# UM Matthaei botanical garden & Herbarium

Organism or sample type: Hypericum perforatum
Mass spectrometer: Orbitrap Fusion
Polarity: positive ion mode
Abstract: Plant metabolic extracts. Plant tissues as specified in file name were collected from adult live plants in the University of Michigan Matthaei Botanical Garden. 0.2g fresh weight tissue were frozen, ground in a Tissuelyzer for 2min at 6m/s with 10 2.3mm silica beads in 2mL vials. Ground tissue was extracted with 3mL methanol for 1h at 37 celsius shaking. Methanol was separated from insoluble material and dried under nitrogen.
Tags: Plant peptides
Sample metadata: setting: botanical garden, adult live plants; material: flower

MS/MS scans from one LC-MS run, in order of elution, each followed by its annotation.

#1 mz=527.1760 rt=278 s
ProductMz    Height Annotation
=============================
   85.029         6 C4H5O2+
  103.039         9 C4H7O3+
  127.039         6 C6H7O3+
  221.081         8 C12H13O4+
  233.081         5 C13H13O4+
  245.081        20 C14H13O4+
  263.091       100 C14H15O5+
  287.091        18 C16H15O5+
  311.092         6
  329.102        12 C18H17O6+ loss of C6H14O7
  347.113         8 C18H19O7+ loss of C6H12O6
  365.123        13 C18H21O8+ loss of C6H10O5
  491.156         5 C24H27O11+ loss of 2 H2O
  509.166         8 C24H29O12+ loss of H2O
Result: Likely formula C24H30O13 ([M+H]+, ion C24H31O13+). (p = 0.99)

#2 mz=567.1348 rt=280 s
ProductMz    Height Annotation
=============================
   85.029        17 C4H5O2+
   86.032         3
   97.029         9 C5H5O2+
   99.045         4 C5H7O2+
  103.039        17 C4H7O3+
  104.043         4
  109.029         6 C6H5O2+
  127.039        43 C6H7O3+
  128.043        13
  145.050        20 C6H9O4+
  146.053         6
  187.060         5 C8H11O5+
  261.040        95 C13H9O6+
  262.043       100
Result: Composition C25H27O15+; not identified further. (p = 1.00)

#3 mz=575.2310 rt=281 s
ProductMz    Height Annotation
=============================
  102.049         2
  185.042         4 C6H10NaO5+
  251.126        74 C12H20NaO4+
  413.178       100 C18H30NaO9+ loss of C6H10O5
  575.230        40 C24H40NaO14+ (precursor)
Result: Likely formula C24H40O14 ([M+Na]+, ion C24H40NaO14+). Likely class: Fatty Acyls. (p = 0.98)

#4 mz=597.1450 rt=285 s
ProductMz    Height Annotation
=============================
  303.050         6 C15H11O7+
  345.060        12 C17H13O8+
  369.061         5 C19H13O8+
  375.072         4
  399.072        25 C20H15O9+ loss of C6H14O7
  417.082        35 C20H17O10+ loss of C6H12O6
  435.093       100 C20H19O11+ loss of C6H10O5
  597.145        16 C26H29O16+ (precursor)
Result: Composition C26H29O16+; not identified further. Likely class: Flavonoids. (p = 1.00)

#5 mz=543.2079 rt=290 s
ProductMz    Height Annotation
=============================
   71.050        24  C4H7O+
   85.029        43 C4H5O2+
  129.055        15 C6H9O3+
  247.097        46 C14H15O4+
  259.096         4 C15H15O4+
  277.107       100 C15H17O5+
  301.107        68 C17H17O5+
  313.106         5
  325.107         7
  331.118        50 C18H19O6+
  343.118        35
  361.128        39 C19H21O7+ loss of C6H14O6
  379.139        58 C19H23O8+ loss of C6H12O5
  397.150        89 C19H25O9+ loss of C6H10O4
Result: Likely formula C25H34O13 ([M+H]+, ion C25H35O13+). (p = 0.98)

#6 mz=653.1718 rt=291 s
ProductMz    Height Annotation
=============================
   71.050        41  C4H7O+
   85.029        56 C4H5O2+
   97.029         6 C5H5O2+
   99.045         5 C5H7O2+
  109.029        65 C6H5O2+
  127.039        41 C6H7O3+
  129.055        30 C6H9O3+
  139.039         6 C7H7O3+
  145.050         9 C6H9O4+
  147.065         8 C6H11O4+
  169.049        17 C8H9O4+
  187.060        22 C8H11O5+
  205.071        57 C8H13O6+
  303.050       100 C15H11O7+
Result: Composition C29H33O17+; not identified further. Likely class: Flavonoids. (p = 0.99)

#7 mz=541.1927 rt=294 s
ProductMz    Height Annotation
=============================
   85.029         5 C4H5O2+
  103.039         9 C4H7O3+
  127.039         6 C6H7O3+
  235.097         7 C13H15O4+
  247.098         5 C14H15O4+
  259.097        23 C15H15O4+
  277.107       100 C15H17O5+
  301.108        16 C17H17O5+
  325.107         5
  343.118        10 C19H19O6+ loss of C6H14O7
  361.130         8 C19H21O7+ loss of C6H12O6
  379.139        13 C19H23O8+ loss of C6H10O5
  505.172         5 C25H29O11+ loss of 2 H2O
  523.181        10 C25H31O12+ loss of H2O
Result: Likely formula C25H32O13 ([M+H]+, ion C25H33O13+). (p = 0.94)

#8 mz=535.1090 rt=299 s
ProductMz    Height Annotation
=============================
   69.034        14  C4H5O+
   81.034         2
   85.029        21 C4H5O2+
   87.008         2
   97.029        16 C5H5O2+
   99.045        12 C5H7O2+
  105.019         3
  109.029         4
  127.039        77 C6H7O3+
  145.050        36 C6H9O4+
  159.029         2
  231.050         7 C9H11O7+
  287.055       100 C15H11O6+
Result: Composition C24H23O14+; not identified further. (p = 1.00)

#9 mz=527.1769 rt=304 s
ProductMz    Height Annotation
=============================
  103.039         5 C4H7O3+
  127.039         4 C6H7O3+
  233.081        18 C13H13O4+
  245.081         7 C14H13O4+
  263.092       100 C14H15O5+
  273.112         4
  287.091        42 C16H15O5+
  311.092        13
  329.102        92 C18H17O6+ loss of C6H14O7
  347.113         7 C18H19O7+ loss of C6H12O6
  365.123         5 C18H21O8+ loss of C6H10O5
  491.155         9 C24H27O11+ loss of 2 H2O
  509.166        10 C24H29O12+ loss of H2O
  527.176         6 C24H31O13+ (precursor)
Result: Likely formula C24H30O13 ([M+H]+, ion C24H31O13+). (p = 0.99)

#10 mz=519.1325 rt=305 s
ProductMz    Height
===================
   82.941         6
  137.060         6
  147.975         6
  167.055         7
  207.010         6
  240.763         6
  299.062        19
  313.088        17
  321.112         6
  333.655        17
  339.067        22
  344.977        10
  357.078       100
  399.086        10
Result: No annotation.

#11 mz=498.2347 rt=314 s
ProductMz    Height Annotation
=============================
   69.070         4
  109.102        11  C8H13+
  163.039         8 C9H7O3+
  175.076         4 C11H11O2+
  181.050         4 C9H9O4+
  203.071         6 C12H11O3+
  219.065         8 C12H11O4+
  231.065         4
  245.081         4 C14H13O4+
  255.137         7
  273.149        12 C17H21O3+
  283.133         7
  301.144        50 C18H21O4+ loss of C6H15NO6
  319.154       100 C18H23O5+ loss of C6H13NO5
Result: Likely formula C24H32O10 ([M+NH4]+, ion C24H36NO10+). (p = 0.92).
Candidates for C24H32O10 [M+NH4]+, with the chance of each: CC1CCCC(=O)CCCC=Cc2cc(OC3OC(CO)C(O)C(O)C3O)cc(O)c2C(=O)O1: 17% | not listed: 83%

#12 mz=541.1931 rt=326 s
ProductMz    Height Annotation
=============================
  247.096        16 C14H15O4+
  259.097         6 C15H15O4+
  277.107        93 C15H17O5+
  287.129         5 C17H19O4+
  301.107        36 C17H17O5+
  325.108        14
  333.732         6
  333.772         5
  343.118       100 C19H19O6+ loss of C6H14O7
  361.127         7 C19H21O7+ loss of C6H12O6
  379.138         5 C19H23O8+ loss of C6H10O5
  505.171         9 C25H29O11+ loss of 2 H2O
  523.181        11 C25H31O12+ loss of H2O
  541.193         5 C25H33O13+ (precursor)
Result: Likely formula C25H32O13 ([M+H]+, ion C25H33O13+). (p = 0.93)

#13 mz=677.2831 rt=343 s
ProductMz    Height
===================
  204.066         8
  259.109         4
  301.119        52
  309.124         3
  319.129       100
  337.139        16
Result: Not annotated.

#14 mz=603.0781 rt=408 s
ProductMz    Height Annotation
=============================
  153.019         8 C7H5O4+
  271.185         4
  273.039        70 C14H9O6+
  285.039         5 C15H9O6+
  301.034        30 C15H9O7+
  302.042        51 C15H10O7+•
  303.050       100 C15H11O7+
  313.034        54 C16H9O7+
  333.896         5
  333.938         6
  405.061         6 C22H13O8+ loss of C8H6O6
  557.074         4
  585.064         9 C30H17O13+ loss of H2O
  603.077        23 C30H19O14+ (precursor)
Result: Composition C30H19O14+; not identified further. (p = 0.99)

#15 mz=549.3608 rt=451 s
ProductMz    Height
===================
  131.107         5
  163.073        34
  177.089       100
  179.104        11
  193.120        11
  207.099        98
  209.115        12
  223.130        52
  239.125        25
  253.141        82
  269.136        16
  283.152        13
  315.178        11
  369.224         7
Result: Unassigned.

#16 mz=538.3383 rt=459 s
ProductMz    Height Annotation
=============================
  121.101        12  C9H13+
  163.112        13 C11H15O+
  173.096         7 C12H13O+
  179.071        14 C10H11O3+
  181.086        13 C10H13O3+
  191.107         6 C12H15O2+
  223.133        15 C13H19O3+
  235.133        64 C14H19O3+
  289.180         7 C18H25O3+
  369.170         6
  387.181         9
  425.233        13 C26H33O5+ loss of C3H15NO3
  443.243       100 C26H35O6+ loss of C3H13NO2
  461.254        38 C26H37O7+ loss of C3H11NO
Result: Likely formula C29H44O8 ([M+NH4]+, ion C29H48NO8+). (p = 0.92)
